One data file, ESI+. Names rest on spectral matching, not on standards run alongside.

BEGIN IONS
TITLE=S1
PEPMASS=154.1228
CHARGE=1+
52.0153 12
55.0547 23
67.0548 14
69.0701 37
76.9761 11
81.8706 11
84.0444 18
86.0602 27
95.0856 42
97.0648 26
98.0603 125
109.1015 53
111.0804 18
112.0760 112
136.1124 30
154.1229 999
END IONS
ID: Ion formula C9H16NO+; adduct and structure open. Estimated probability 1.00. RT = 197 s.
Peaks:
- 154.1229: precursor
- 136.1124: C9H14N+ (loss of H2O)
- 112.0760: C6H10NO+ (loss of C3H6)
- 111.0804: C7H11O+ (loss of C2H5N)
- 109.1015: C8H13+ (loss of CH3NO)
- 98.0603: C5H8NO+ (loss of C4H8)
- 97.0648: C6H9O+ (loss of C3H7N)
- 95.0856: C7H11+ (loss of C2H5NO)
- 86.0602: C4H8NO+ (loss of C5H8)
- 84.0444: C4H6NO+ (loss of C5H10)
- 69.0701: C5H9+ (loss of C4H7NO)
- 67.0548: C5H7+ (loss of C4H9NO)
- 55.0547: C4H7+ (loss of C5H9NO)

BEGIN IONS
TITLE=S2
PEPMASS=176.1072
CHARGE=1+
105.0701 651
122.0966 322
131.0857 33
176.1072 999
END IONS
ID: Ion formula C11H14NO+; adduct and structure open. Estimated probability 1.00. RT = 197 s.
Peaks:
- 176.1072: precursor
- 131.0857: C10H11+ (loss of CH3NO)
- 122.0966: C8H12N+ (loss of C3H2O)
- 105.0701: C8H9+ (loss of C3H5NO)

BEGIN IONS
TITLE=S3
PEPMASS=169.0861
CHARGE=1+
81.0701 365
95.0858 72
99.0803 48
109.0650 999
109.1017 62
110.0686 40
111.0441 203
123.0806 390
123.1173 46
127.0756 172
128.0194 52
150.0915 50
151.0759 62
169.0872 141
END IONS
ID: Ion formula C9H13O3+; adduct and structure open. Estimated probability 1.00. RT = 198 s.
Peaks:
- 169.0872: precursor
- 151.0759: C9H11O2+ (loss of H2O)
- 127.0756: C7H11O2+ (loss of C2H2O)
- 123.0806: C8H11O+ (loss of CH2O2)
- 111.0441: C6H7O2+ (loss of C3H6O)
- 109.0650: C7H9O+ (loss of C2H4O2)
- 99.0803: C6H11O+ (loss of C3H2O2)
- 95.0858: C7H11+ (loss of C2H2O3)
- 81.0701: C6H9+ (loss of C3H4O3)

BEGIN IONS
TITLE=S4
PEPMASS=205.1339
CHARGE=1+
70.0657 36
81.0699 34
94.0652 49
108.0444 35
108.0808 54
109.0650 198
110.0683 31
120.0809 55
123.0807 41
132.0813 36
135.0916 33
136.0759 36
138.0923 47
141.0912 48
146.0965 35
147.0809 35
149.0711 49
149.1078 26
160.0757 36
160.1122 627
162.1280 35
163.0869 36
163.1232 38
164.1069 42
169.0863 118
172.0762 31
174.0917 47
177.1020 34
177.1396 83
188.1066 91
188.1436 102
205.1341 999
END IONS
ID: Ion formula C12H17N2O+; adduct and structure open. Estimated probability 0.97. RT = 198 s.
Peaks:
- 205.1341: precursor
- 188.1066: C12H14NO+ (loss of NH3)
- 177.1396: C11H17N2+ (loss of CO)
- 177.1020: C10H13N2O+ (loss of C2H4)
- 174.0917: C11H12NO+ (loss of CH5N)
- 164.1069: C10H14NO+ (loss of C2H3N)
- 163.1232: C10H15N2+ (loss of C2H2O)
- 163.0869: C9H11N2O+ (loss of C3H6)
- 162.1280: C11H16N+ (loss of HNCO)
- 160.1122: C11H14N+ (loss of CH3NO)
- 160.0757: C10H10NO+ (loss of C2H7N)
- 149.1078: C9H13N2+ (loss of C3H4O)
- 149.0711: C8H9N2O+ (loss of C4H8)
- 147.0809: C10H11O+ (loss of C2H6N2)
- 146.0965: C10H12N+ (loss of C2H5NO)
- 138.0923: C8H12NO+ (loss of C4H5N)
- 136.0759: C8H10NO+ (loss of C4H7N)
- 135.0916: C8H11N2+ (loss of C4H6O)
- 132.0813: C9H10N+ (loss of C3H7NO)
- 123.0807: C8H11O+ (loss of C4H6N2)
- 120.0809: C8H10N+ (loss of C4H7NO)
- 109.0650: C7H9O+ (loss of C5H8N2)
- 108.0808: C7H10N+ (loss of C5H7NO)
- 108.0444: C6H6NO+ (loss of C6H11N)
- 94.0652: C6H8N+
- 81.0699: C6H9+
- 70.0657: C4H8N+

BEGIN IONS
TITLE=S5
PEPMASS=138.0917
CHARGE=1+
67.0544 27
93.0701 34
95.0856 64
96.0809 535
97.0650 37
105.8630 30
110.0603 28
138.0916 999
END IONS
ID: Ion C8H12NO+, likely [M+H]+ of C8H11NO; structure open. Estimated probability 0.99. RT = 200 s.
Structure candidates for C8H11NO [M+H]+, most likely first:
- 2-Acetyl-1-ethylpyrrole, CCn1cccc1C(C)=O: 0.27
- not listed: 0.73
Peaks:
- 138.0916: precursor
- 110.0603: C6H8NO+ (loss of C2H4)
- 97.0650: C6H9O+ (loss of C2H3N)
- 96.0809: C6H10N+ (loss of C2H2O)
- 95.0856: C7H11+ (loss of HNCO)
- 93.0701: C7H9+ (loss of CH3NO)
- 67.0544: C5H7+ (loss of C3H5NO)

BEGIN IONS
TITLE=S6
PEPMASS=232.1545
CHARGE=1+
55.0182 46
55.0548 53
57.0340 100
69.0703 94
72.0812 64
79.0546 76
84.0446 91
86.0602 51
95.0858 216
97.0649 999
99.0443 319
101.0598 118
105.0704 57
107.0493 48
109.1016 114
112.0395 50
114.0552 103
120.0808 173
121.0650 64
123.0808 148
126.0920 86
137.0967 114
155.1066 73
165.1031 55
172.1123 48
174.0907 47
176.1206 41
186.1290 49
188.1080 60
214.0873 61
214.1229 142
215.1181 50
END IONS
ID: Ion C11H22NO4+, likely [M+NH4]+ of C11H18O4; structure open. Estimated probability 0.94. RT = 201 s.
Peaks:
- 155.1066: C9H15O2+ (loss of C2H7NO2)
- 137.0967: C9H13O+ (loss of C2H9NO3)
- 123.0808: C8H11O+
- 121.0650: C8H9O+
- 109.1016: C8H13+
- 107.0493: C7H7O+
- 105.0704: C8H9+
- 101.0598: C5H9O2+
- 99.0443: C5H7O2+
- 97.0649: C6H9O+
- 95.0858: C7H11+
- 79.0546: C6H7+
- 69.0703: C5H9+
- 57.0340: C3H5O+
- 55.0548: C4H7+
- 55.0182: C3H3O+

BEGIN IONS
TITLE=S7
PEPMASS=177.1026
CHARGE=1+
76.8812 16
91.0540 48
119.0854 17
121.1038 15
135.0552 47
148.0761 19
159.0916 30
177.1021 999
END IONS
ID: Ion C10H13N2O+, likely [M+H]+ of C10H12N2O; structure open. Estimated probability 0.85. RT = 201 s.
Structure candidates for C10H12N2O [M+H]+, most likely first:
- Cc1n[nH]c(=O)c2c1CC1CC1C2: 0.07
- 5-benzyl-3-methyl-2H-1,3,4-oxadiazole, CN1COC(Cc2ccccc2)=N1: 0.03
- not listed: 0.90
Peaks:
- 177.1021: precursor
- 159.0916: C10H11N2+ (loss of H2O)
- 148.0761: C9H10NO+ (loss of CH3N)
- 135.0552: C7H7N2O+ (loss of C3H6)
- 119.0854: C9H11+ (loss of CH2N2O)
- 91.0540: C7H7+ (loss of C3H6N2O)

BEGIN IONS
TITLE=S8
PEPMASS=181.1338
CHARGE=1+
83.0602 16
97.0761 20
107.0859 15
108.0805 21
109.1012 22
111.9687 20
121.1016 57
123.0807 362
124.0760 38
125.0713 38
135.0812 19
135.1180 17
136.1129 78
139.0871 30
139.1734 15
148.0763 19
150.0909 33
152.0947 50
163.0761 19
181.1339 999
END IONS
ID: Ion formula C10H17N2O+; adduct and structure open. Estimated probability 1.00. RT = 202 s.
Peaks:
- 181.1339: precursor
- 152.0947: C8H12N2O+•
- 150.0909: C9H12NO+ (loss of CH5N)
- 139.0871: C7H11N2O+ (loss of C3H6)
- 136.1129: C9H14N+ (loss of CH3NO)
- 135.0812: C9H11O+ (loss of CH6N2)
- 125.0713: C6H9N2O+ (loss of C4H8)
- 124.0760: C7H10NO+ (loss of C3H7N)
- 123.0807: C8H11O+ (loss of C2H6N2)
- 121.1016: C9H13+ (loss of CH4N2O)
- 109.1012: C8H13+ (loss of C2H4N2O)
- 108.0805: C7H10N+ (loss of C3H7NO)
- 107.0859: C8H11+ (loss of C2H6N2O)
- 97.0761: C5H9N2+ (loss of C5H8O)
- 83.0602: C4H7N2+ (loss of C6H10O)

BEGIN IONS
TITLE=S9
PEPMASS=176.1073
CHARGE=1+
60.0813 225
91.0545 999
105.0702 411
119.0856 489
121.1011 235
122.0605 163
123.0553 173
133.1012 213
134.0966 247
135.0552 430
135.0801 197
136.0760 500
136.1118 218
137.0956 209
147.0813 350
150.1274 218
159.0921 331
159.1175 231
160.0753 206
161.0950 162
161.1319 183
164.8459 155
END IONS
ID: Ion formula C11H14NO+; adduct and structure open. Estimated probability 0.98. RT = 202 s.
Peaks:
- 160.0753: C10H10NO+ (loss of CH4)
- 147.0813: C10H11O+ (loss of CH3N)
- 137.0956: C9H13O+ (loss of C2HN)
- 136.0760: C8H10NO+ (loss of C3H4)
- 135.0801: C9H11O+ (loss of C2H3N)
- 134.0966: C9H12N+ (loss of C2H2O)
- 133.1012: C10H13+ (loss of HNCO)
- 122.0605: C7H8NO+ (loss of C4H6)
- 121.1011: C9H13+ (loss of C2HNO)
- 119.0856: C9H11+ (loss of C2H3NO)
- 105.0702: C8H9+ (loss of C3H5NO)
- 91.0545: C7H7+ (loss of C4H7NO)
- 60.0813: C3H10N+

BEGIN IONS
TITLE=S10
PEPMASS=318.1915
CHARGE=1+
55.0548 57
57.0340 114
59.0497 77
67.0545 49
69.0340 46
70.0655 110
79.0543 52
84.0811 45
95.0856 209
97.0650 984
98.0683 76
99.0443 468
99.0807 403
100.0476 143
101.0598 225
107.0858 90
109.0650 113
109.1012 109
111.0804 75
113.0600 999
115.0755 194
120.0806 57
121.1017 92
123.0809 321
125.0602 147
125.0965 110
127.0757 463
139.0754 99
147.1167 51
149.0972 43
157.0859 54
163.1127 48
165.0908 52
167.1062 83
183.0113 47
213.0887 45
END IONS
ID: Ion C15H28NO6+, likely [M+NH4]+ of C15H24O6; structure open. Estimated probability 0.94. RT = 203 s.
Peaks:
- 167.1062: C10H15O2+
- 165.0908: C10H13O2+
- 163.1127: C11H15O+
- 157.0859: C8H13O3+
- 149.0972: C10H13O+
- 147.1167: C11H15+
- 139.0754: C8H11O2+
- 127.0757: C7H11O2+
- 125.0965: C8H13O+
- 125.0602: C7H9O2+
- 123.0809: C8H11O+
- 121.1017: C9H13+
- 115.0755: C6H11O2+
- 113.0600: C6H9O2+
- 111.0804: C7H11O+
- 109.1012: C8H13+
- 109.0650: C7H9O+
- 107.0858: C8H11+
- 101.0598: C5H9O2+
- 99.0807: C6H11O+
- 99.0443: C5H7O2+
- 97.0650: C6H9O+
- 95.0856: C7H11+
- 79.0543: C6H7+
- 69.0340: C4H5O+
- 67.0545: C5H7+
- 59.0497: C3H7O+
- 57.0340: C3H5O+
- 55.0548: C4H7+

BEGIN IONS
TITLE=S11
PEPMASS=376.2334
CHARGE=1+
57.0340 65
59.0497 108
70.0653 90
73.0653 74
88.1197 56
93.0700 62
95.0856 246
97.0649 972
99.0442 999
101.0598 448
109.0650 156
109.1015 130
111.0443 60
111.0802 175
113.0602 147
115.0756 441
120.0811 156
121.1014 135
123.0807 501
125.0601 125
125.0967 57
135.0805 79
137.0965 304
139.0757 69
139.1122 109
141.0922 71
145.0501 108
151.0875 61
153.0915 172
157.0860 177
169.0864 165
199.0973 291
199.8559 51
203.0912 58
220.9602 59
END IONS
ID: Ion C18H34NO7+, likely [M+NH4]+ of C18H30O7; structure open. Estimated probability 0.93. RT = 203 s.
Peaks:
- 203.0912: C9H15O5+
- 199.0973: C10H15O4+
- 169.0864: C9H13O3+
- 157.0860: C8H13O3+
- 153.0915: C9H13O2+
- 145.0501: C6H9O4+
- 141.0922: C8H13O2+
- 139.1122: C9H15O+
- 139.0757: C8H11O2+
- 137.0965: C9H13O+
- 135.0805: C9H11O+
- 125.0967: C8H13O+
- 125.0601: C7H9O2+
- 123.0807: C8H11O+
- 121.1014: C9H13+
- 115.0756: C6H11O2+
- 113.0602: C6H9O2+
- 111.0802: C7H11O+
- 111.0443: C6H7O2+
- 109.1015: C8H13+
- 109.0650: C7H9O+
- 101.0598: C5H9O2+
- 99.0442: C5H7O2+
- 97.0649: C6H9O+
- 95.0856: C7H11+
- 93.0700: C7H9+
- 73.0653: C4H9O+
- 59.0497: C3H7O+
- 57.0340: C3H5O+

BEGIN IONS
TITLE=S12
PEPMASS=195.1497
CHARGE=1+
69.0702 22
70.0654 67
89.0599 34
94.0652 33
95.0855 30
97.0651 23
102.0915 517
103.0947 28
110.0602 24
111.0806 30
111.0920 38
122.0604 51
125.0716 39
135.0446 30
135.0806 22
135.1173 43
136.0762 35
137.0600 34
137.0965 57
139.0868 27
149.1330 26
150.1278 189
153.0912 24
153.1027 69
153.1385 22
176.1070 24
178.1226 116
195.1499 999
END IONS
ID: Ion formula C11H19N2O+; adduct and structure open. Estimated probability 0.91. RT = 203 s.
Peaks:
- 195.1499: precursor
- 178.1226: C11H16NO+ (loss of NH3)
- 153.1385: C9H17N2+ (loss of C2H2O)
- 153.1027: C8H13N2O+ (loss of C3H6)
- 150.1278: C10H16N+ (loss of CH3NO)
- 139.0868: C7H11N2O+ (loss of C4H8)
- 137.0965: C9H13O+ (loss of C2H6N2)
- 136.0762: C8H10NO+ (loss of C3H9N)
- 135.1173: C10H15+ (loss of CH4N2O)
- 135.0806: C9H11O+ (loss of C2H8N2)
- 125.0716: C6H9N2O+ (loss of C5H10)
- 122.0604: C7H8NO+ (loss of C4H11N)
- 111.0920: C6H11N2+ (loss of C5H8O)
- 111.0806: C7H11O+ (loss of C4H8N2)
- 110.0602: C6H8NO+ (loss of C5H11N)
- 102.0915: C5H12NO+ (loss of C6H7N)
- 97.0651: C6H9O+ (loss of C5H10N2)
- 95.0855: C7H11+
- 94.0652: C6H8N+
- 70.0654: C4H8N+
- 69.0702: C5H9+

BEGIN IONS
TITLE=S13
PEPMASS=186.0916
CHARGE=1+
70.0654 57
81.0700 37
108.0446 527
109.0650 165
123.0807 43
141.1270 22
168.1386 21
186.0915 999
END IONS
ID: Ion formula C12H12NO+; adduct and structure open. Estimated probability 1.00. RT = 204 s.
Peaks:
- 186.0915: precursor
- 109.0650: C7H9O+ (loss of C5H3N)
- 108.0446: C6H6NO+ (loss of C6H6)
- 81.0700: C6H9+
- 70.0654: C4H8N+

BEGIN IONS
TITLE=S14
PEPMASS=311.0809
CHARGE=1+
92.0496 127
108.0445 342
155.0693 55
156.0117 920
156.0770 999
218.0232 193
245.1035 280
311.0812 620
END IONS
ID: Level 2: Sulfadimethoxine | C12H14N4O4S | [M+H]+ | Nc1ccc(S(=O)(=O)Nc2cc(OC)nc(OC)n2)cc1. Class: Benzene and substituted derivatives. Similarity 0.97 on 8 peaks. RT = 204 s.
Peaks:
- 311.0812: precursor
- 245.1035: C12H13N4O2+ (loss of H2O2S)
- 218.0232: C6H8N3O4S+ (*S(=O)(=O)Nc1cc(OC)nc(OC)n1)
- 156.0770: C6H10N3O2+ (*Nc1cc(OC)nc(OC)n1)
- 156.0117: C6H6NO2S+ (*S(=O)(=O)c1ccc(N)cc1)
- 108.0445: C6H6NO+
- 92.0496: C6H6N+ (*c1ccc(N)cc1)

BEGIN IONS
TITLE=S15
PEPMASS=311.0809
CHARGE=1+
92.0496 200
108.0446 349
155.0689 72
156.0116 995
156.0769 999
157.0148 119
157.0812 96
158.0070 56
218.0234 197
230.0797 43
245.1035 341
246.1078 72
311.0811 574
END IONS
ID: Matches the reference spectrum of Sulfadimethoxine. Formula C12H14N4O4S, ion [M+H]+, structure COc1cc(NS(=O)(=O)c2ccc(N)cc2)nc(OC)n1. Could also be Sulfadoxine (COc1ncnc(NS(=O)(=O)c2ccc(N)cc2)c1OC). Compound class: Benzenoids > Benzene and substituted derivatives. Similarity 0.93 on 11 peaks. RT = 205 s.
Peaks:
- 311.0811: precursor
- 245.1035: C12H13N4O2+ (loss of H2O2S)
- 218.0234: C6H8N3O4S+ (loss of C6H7N)
- 156.0769: C6H10N3O2+
- 156.0116: C6H6NO2S+
- 108.0446: C6H6NO+
- 92.0496: C6H6N+

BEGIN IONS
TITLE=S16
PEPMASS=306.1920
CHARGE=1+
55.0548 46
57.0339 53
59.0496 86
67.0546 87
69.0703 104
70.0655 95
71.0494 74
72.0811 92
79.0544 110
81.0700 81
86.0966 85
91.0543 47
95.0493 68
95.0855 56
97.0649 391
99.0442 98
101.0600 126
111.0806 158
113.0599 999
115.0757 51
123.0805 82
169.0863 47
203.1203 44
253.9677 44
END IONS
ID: Ion C14H28NO6+, likely [M+NH4]+ of C14H24O6; structure open. Estimated probability 0.94. RT = 205 s.
Peaks:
- 123.0805: C8H11O+
- 115.0757: C6H11O2+
- 113.0599: C6H9O2+
- 111.0806: C7H11O+
- 101.0600: C5H9O2+
- 99.0442: C5H7O2+
- 97.0649: C6H9O+
- 95.0855: C7H11+
- 95.0493: C6H7O+
- 91.0543: C7H7+
- 81.0700: C6H9+
- 79.0544: C6H7+
- 71.0494: C4H7O+
- 69.0703: C5H9+
- 67.0546: C5H7+
- 59.0496: C3H7O+
- 57.0339: C3H5O+
- 55.0548: C4H7+

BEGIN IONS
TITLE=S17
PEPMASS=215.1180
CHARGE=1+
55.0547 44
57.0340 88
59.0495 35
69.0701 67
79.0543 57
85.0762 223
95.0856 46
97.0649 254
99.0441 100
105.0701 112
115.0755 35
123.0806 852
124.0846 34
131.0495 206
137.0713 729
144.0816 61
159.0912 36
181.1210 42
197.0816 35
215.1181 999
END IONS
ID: Ion formula C13H15N2O+; adduct and structure open. Estimated probability 0.97. RT = 207 s.
Peaks:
- 215.1181: precursor
- 159.0912: C10H11N2+ (loss of C3H4O)
- 144.0816: C10H10N+ (loss of C3H5NO)
- 137.0713: C7H9N2O+ (loss of C6H6)
- 131.0495: C9H7O+ (loss of C4H8N2)
- 123.0806: C8H11O+ (loss of C5H4N2)
- 105.0701: C8H9+
- 97.0649: C6H9O+
- 95.0856: C7H11+
- 85.0762: C4H9N2+
- 79.0543: C6H7+
- 69.0701: C5H9+
- 59.0495: C3H7O+
- 57.0340: C3H5O+
- 55.0547: C4H7+

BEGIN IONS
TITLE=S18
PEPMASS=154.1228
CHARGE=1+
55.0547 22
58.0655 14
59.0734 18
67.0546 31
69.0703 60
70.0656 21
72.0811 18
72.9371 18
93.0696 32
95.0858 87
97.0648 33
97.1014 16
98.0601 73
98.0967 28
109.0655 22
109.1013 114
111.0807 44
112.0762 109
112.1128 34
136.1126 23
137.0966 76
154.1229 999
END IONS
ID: Ion formula C9H16NO+; adduct and structure open. Estimated probability 1.00. RT = 207 s.
Peaks:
- 154.1229: precursor
- 137.0966: C9H13O+ (loss of NH3)
- 136.1126: C9H14N+ (loss of H2O)
- 112.1128: C7H14N+ (loss of C2H2O)
- 112.0762: C6H10NO+ (loss of C3H6)
- 111.0807: C7H11O+ (loss of C2H5N)
- 109.1013: C8H13+ (loss of CH3NO)
- 109.0655: C7H9O+ (loss of C2H7N)
- 98.0967: C6H12N+ (loss of C3H4O)
- 98.0601: C5H8NO+ (loss of C4H8)
- 97.1014: C7H13+ (loss of C2H3NO)
- 97.0648: C6H9O+ (loss of C3H7N)
- 95.0858: C7H11+ (loss of C2H5NO)
- 93.0696: C7H9+ (loss of C2H7NO)
- 72.0811: C4H10N+ (loss of C5H6O)
- 70.0656: C4H8N+ (loss of C5H8O)
- 69.0703: C5H9+ (loss of C4H7NO)
- 67.0546: C5H7+ (loss of C4H9NO)
- 58.0655: C3H8N+ (loss of C6H8O)
- 55.0547: C4H7+ (loss of C5H9NO)

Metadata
Source: Homo sapiens
MS platform: Q Exactive
Method: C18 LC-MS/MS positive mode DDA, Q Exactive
Material: tooth crown (enamel and dentin)
Treatment: hydrogen peroxide bleaching
Project: phase 3 300 human teeth samples
MassIVE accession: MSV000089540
